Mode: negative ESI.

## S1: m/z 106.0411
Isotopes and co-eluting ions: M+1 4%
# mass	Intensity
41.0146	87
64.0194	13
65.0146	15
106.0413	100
Ion C5H4N3-, likely [M-H]- of C5H5N3; structure open. RT = 22 s Collision energy 77.
Assigned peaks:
m/z 106.0413 precursor
m/z 65.0146 C3HN2- (loss of C2H3N)
m/z 64.0194 C4H2N- (loss of CH2N2)
Chance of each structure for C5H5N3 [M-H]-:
5-ethynyl-1H-imidazol-2-amine, C#Cc1cnc(N)[nH]1 (0.11)
CC(CC#N)=NC#N (in silico) (0.04)
none of these (0.85)

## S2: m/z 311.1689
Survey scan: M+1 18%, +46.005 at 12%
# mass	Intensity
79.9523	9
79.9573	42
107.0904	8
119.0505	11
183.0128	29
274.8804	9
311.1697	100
Ion C17H27O3S-, likely [M-H]- of C17H28O3S; structure open. Likely class: Benzene and substituted derivatives. RT = 23 s Collision energy 77.
Assigned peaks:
m/z 311.1697 precursor
m/z 183.0128 C8H7O3S-
m/z 119.0505 C8H7O-
Chance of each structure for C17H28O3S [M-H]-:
4-undecan-3-ylbenzenesulfonic acid, CCCCCCCCC(CC)c1ccc(S(=O)(=O)O)cc1 (0.14)
4-undecan-2-ylbenzenesulfonic acid, CCCCCCCCCC(C)c1ccc(S(=O)(=O)O)cc1 (0.08)
none of these (0.78)

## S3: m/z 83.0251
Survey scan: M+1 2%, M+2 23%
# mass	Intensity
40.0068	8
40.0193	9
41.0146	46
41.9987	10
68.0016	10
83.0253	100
Ion C3H3N2O-, likely [M-H]- of C3H4N2O; structure open. RT = 24 s Collision energy 77.
Assigned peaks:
m/z 83.0253 precursor
m/z 68.0016 C2N2O-•
m/z 41.9987 CNO- (loss of C2H3N)
m/z 40.0193 C2H2N- (loss of HNCO)
Chance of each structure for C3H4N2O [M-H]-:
N-cyanoacetamide, CC(=O)NC#N (0.25)
none of these (0.75)

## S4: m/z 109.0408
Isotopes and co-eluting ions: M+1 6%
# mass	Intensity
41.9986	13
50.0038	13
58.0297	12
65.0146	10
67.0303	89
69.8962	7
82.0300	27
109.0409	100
Ion C5H5N2O-, likely [M-H]- of C5H6N2O; structure open. RT = 24 s Collision energy 77.
Assigned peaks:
m/z 109.0409 precursor
m/z 82.0300 C4H4NO- (loss of HCN)
m/z 67.0303 C3H3N2- (loss of C2H2O)
m/z 65.0146 C3HN2- (loss of C2H4O)
m/z 50.0038 C3N- (loss of C2H5NO)
m/z 41.9986 CNO- (loss of C4H5N)
Chance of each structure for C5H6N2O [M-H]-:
N-(1-cyanoethenyl)acetamide, C=C(C#N)NC(C)=O (0.08)
1-(1H-pyrazol-4-yl)ethanone, CC(=O)c1cn[nH]c1 (0.08)
none of these (0.84)

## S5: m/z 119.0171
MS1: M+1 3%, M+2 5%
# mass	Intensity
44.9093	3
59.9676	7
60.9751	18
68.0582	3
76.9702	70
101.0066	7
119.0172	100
Best ion formula, uncertain: C4H7O2S-. Likely class: Sulfonyls. RT = 25 s Collision energy 77.
Assigned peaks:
m/z 119.0172 precursor
m/z 101.0066 C4H5OS- (loss of H2O)
m/z 76.9702 CHO2S- (loss of C3H6)
m/z 60.9751 CHOS- (loss of C3H6O)

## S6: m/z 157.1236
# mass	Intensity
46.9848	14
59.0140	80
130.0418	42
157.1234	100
Ion formula C9H17O2-; adduct and structure open. RT = 25 s Collision energy 77.
Assigned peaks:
m/z 157.1234 precursor
m/z 59.0140 C2H3O2- (loss of C7H14)

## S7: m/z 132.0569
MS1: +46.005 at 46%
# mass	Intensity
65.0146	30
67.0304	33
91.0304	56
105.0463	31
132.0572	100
Ion C7H6N3-, likely [M-H]- of C7H7N3; structure open. RT = 26 s Collision energy 77.
Assigned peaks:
m/z 132.0572 precursor
m/z 105.0463 C6H5N2- (loss of HCN)
m/z 91.0304 C5H3N2- (loss of C2H3N)
m/z 67.0304 C3H3N2- (loss of C4H3N)
m/z 65.0146 C3HN2- (loss of C4H5N)
Chance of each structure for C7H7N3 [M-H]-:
imidazo[1,2-a]pyridin-5-amine, Nc1cccc2nccn12 (0.09)
1-(1H-pyrrol-2-yl)imidazole, c1c[nH]c(-n2ccnc2)c1 (0.08)
1-(1H-pyrrol-3-yl)imidazole, c1cn(-c2cc[nH]c2)cn1 (0.03)
none of these (0.80)

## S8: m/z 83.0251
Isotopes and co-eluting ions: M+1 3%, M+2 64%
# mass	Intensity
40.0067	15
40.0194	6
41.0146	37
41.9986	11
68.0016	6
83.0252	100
Ion C3H3N2O-, likely [M-H]- of C3H4N2O; structure open. RT = 27 s Collision energy 77.
Assigned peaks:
m/z 83.0252 precursor
m/z 68.0016 C2N2O-•
m/z 41.9986 CNO- (loss of C2H3N)
m/z 40.0194 C2H2N- (loss of HNCO)
Chance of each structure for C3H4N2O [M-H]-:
N-cyanoacetamide, CC(=O)NC#N (0.25)
none of these (0.75)

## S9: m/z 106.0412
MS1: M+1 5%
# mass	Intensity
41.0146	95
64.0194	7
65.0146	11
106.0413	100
Ion C5H4N3-, likely [M-H]- of C5H5N3; structure open. RT = 30 s Collision energy 77.
Assigned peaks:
m/z 106.0413 precursor
m/z 65.0146 C3HN2- (loss of C2H3N)
m/z 64.0194 C4H2N- (loss of CH2N2)
Chance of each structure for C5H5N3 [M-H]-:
5-ethynyl-1H-imidazol-2-amine, C#Cc1cnc(N)[nH]1 (0.11)
CC(CC#N)=NC#N (in silico) (0.04)
none of these (0.85)

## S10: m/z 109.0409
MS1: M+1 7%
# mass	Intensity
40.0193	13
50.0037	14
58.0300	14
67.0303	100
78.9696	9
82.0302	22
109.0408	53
Ion C5H5N2O-, likely [M-H]- of C5H6N2O; structure open. RT = 31 s Collision energy 77.
Assigned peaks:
m/z 109.0408 precursor
m/z 82.0302 C4H4NO- (loss of HCN)
m/z 67.0303 C3H3N2- (loss of C2H2O)
m/z 50.0037 C3N- (loss of C2H5NO)
m/z 40.0193 C2H2N- (loss of C3H3NO)
Chance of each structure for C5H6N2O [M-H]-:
N-[(Z)-2-cyanoethenyl]acetamide, CC(=O)NC=CC#N (0.36)
N-(1-cyanoethenyl)acetamide, C=C(C#N)NC(C)=O (0.12)
1-Acetylimidazole, CC(=O)n1ccnc1 (0.04)
none of these (0.48)

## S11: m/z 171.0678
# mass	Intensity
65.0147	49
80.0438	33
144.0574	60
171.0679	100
Ion C9H7N4-, likely [M-H]- of C9H8N4; structure open. RT = 31 s Collision energy 77.
Assigned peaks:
m/z 171.0679 precursor
m/z 144.0574 C8H6N3- (loss of HCN)
m/z 65.0147 C3HN2-

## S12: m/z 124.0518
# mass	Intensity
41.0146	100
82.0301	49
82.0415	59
Ion formula C5H6N3O-; adduct and structure open. RT = 31 s Collision energy 77.
Assigned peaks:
m/z 82.0415 C3H4N3- (loss of C2H2O)
m/z 82.0301 C4H4NO- (loss of CH2N2)

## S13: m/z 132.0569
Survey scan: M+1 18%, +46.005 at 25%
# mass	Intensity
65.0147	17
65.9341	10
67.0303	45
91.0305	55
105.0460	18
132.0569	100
Ion C7H6N3-, likely [M-H]- of C7H7N3; structure open. RT = 31 s Collision energy 77.
Assigned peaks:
m/z 132.0569 precursor
m/z 105.0460 C6H5N2- (loss of HCN)
m/z 91.0305 C5H3N2- (loss of C2H3N)
m/z 67.0303 C3H3N2- (loss of C4H3N)
m/z 65.0147 C3HN2- (loss of C4H5N)
Chance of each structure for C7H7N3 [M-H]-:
imidazo[1,2-a]pyridin-5-amine, Nc1cccc2nccn12 (0.09)
1-(1H-pyrrol-2-yl)imidazole, c1c[nH]c(-n2ccnc2)c1 (0.08)
1-(1H-pyrrol-3-yl)imidazole, c1cn(-c2cc[nH]c2)cn1 (0.03)
none of these (0.80)

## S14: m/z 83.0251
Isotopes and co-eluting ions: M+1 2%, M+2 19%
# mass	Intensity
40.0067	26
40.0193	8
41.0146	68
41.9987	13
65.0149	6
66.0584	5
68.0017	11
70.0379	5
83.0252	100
Ion C3H3N2O-, likely [M-H]- of C3H4N2O; structure open. RT = 33 s Collision energy 77.
Assigned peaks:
m/z 83.0252 precursor
m/z 68.0017 C2N2O-•
m/z 65.0149 C3HN2- (loss of H2O)
m/z 41.9987 CNO- (loss of C2H3N)
m/z 40.0193 C2H2N- (loss of HNCO)
Chance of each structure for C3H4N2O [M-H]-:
N-cyanoacetamide, CC(=O)NC#N (0.25)
none of these (0.75)

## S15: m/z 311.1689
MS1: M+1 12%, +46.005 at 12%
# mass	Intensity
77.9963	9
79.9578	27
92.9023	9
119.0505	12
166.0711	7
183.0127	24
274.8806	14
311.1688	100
Ion C17H27O3S-, likely [M-H]- of C17H28O3S; structure open. Likely class: Benzene and substituted derivatives. RT = 33 s Collision energy 77.
Assigned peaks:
m/z 311.1688 precursor
m/z 183.0127 C8H7O3S-
m/z 119.0505 C8H7O-
Chance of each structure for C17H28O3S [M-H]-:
4-undecan-3-ylbenzenesulfonic acid, CCCCCCCCC(CC)c1ccc(S(=O)(=O)O)cc1 (0.14)
4-undecan-2-ylbenzenesulfonic acid, CCCCCCCCCC(C)c1ccc(S(=O)(=O)O)cc1 (0.08)
none of these (0.78)

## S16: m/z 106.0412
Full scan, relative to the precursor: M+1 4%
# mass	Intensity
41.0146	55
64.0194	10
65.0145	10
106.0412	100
Ion C5H4N3-, likely [M-H]- of C5H5N3; structure open. RT = 34 s Collision energy 77.
Assigned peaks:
m/z 106.0412 precursor
m/z 65.0145 C3HN2- (loss of C2H3N)
m/z 64.0194 C4H2N- (loss of CH2N2)
Chance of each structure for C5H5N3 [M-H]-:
5-ethynyl-1H-imidazol-2-amine, C#Cc1cnc(N)[nH]1 (0.11)
CC(CC#N)=NC#N (in silico) (0.04)
none of these (0.85)

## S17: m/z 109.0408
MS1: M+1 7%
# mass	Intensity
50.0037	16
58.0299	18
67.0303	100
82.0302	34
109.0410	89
Ion C5H5N2O-, likely [M-H]- of C5H6N2O; structure open. RT = 35 s Collision energy 77.
Assigned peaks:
m/z 109.0410 precursor
m/z 82.0302 C4H4NO- (loss of HCN)
m/z 67.0303 C3H3N2- (loss of C2H2O)
m/z 50.0037 C3N- (loss of C2H5NO)
Chance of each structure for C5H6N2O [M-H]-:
N-[(Z)-2-cyanoethenyl]acetamide, CC(=O)NC=CC#N (0.36)
N-(1-cyanoethenyl)acetamide, C=C(C#N)NC(C)=O (0.12)
1-Acetylimidazole, CC(=O)n1ccnc1 (0.04)
none of these (0.48)

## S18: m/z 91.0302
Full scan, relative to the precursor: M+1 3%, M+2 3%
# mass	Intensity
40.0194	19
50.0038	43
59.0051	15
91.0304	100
Ion formula C5H3N2-; adduct and structure open. RT = 36 s Collision energy 77.
Assigned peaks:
m/z 91.0304 precursor
m/z 50.0038 C3N- (loss of C2H3N)

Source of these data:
Organism: Escherichia coli
Acquired on: Thermo Orbitrap Exploris 240
Material: bacterial cell pellet
Treatment: untreated growth control
Strain: clinical isolate
Time: 2 h
This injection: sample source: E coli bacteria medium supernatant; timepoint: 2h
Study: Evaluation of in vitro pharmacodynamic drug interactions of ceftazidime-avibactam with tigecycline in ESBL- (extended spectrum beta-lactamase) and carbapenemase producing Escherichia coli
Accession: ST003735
